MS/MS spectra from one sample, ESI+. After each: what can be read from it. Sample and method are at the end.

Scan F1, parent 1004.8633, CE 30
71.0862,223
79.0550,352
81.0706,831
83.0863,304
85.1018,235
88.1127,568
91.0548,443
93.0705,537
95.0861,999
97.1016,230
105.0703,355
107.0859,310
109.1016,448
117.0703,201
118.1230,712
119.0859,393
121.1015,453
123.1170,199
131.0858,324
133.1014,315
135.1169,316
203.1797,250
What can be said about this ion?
Composition C65H114NO6+; not identified further. Estimated probability 0.98. Observed at 28.4 min.
Peaks:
- 203.1797: C15H23+
- 135.1169: C10H15+
- 133.1014: C10H13+
- 131.0858: C10H11+
- 123.1170: C9H15+
- 121.1015: C9H13+
- 119.0859: C9H11+
- 117.0703: C9H9+
- 109.1016: C8H13+
- 107.0859: C8H11+
- 105.0703: C8H9+
- 97.1016: C7H13+
- 95.0861: C7H11+
- 93.0705: C7H9+
- 91.0548: C7H7+
- 85.1018: C6H13+
- 83.0863: C6H11+
- 81.0706: C6H9+
- 79.0550: C6H7+
- 71.0862: C5H11+

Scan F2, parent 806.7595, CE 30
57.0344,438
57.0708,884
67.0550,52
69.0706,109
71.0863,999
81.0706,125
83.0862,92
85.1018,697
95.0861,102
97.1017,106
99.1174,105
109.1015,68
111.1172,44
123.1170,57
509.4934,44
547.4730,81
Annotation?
Ion C51H100NO5+, likely [M+NH4]+ of C51H96O5; structure open. Estimated probability 0.92. Observed at 28.4 min.
Peaks:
- 509.4934: C33H65O3+
- 123.1170: C9H15+
- 111.1172: C8H15+
- 109.1015: C8H13+
- 99.1174: C7H15+
- 97.1017: C7H13+
- 95.0861: C7H11+
- 85.1018: C6H13+
- 83.0862: C6H11+
- 81.0706: C6H9+
- 71.0863: C5H11+
- 69.0706: C5H9+
- 67.0550: C5H7+
- 57.0708: C4H9+
- 57.0344: C3H5O+

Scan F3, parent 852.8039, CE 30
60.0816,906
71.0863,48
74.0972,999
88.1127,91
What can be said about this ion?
Composition C53H106NO6+; not identified further. Estimated probability 0.98. Observed at 28.3 min.
Peaks:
- 71.0863: C5H11+

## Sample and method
Organism or sample type: Homo sapiens
Acquired on: Thermo Q Exactive Orbitrap
Preparation in this study: Cells scraped, lipids extracted with methanol/MTBE/water, upper phase dried; reversed-phase C18 LC on Thermo Q Exactive Orbitrap with positive/negative polarity switching.
Material: pancreatic cancer cells
Extract: methanol/MTBE/water lipid extraction (upper MTBE phase)
Strain: MiaPaCa-2
Sample: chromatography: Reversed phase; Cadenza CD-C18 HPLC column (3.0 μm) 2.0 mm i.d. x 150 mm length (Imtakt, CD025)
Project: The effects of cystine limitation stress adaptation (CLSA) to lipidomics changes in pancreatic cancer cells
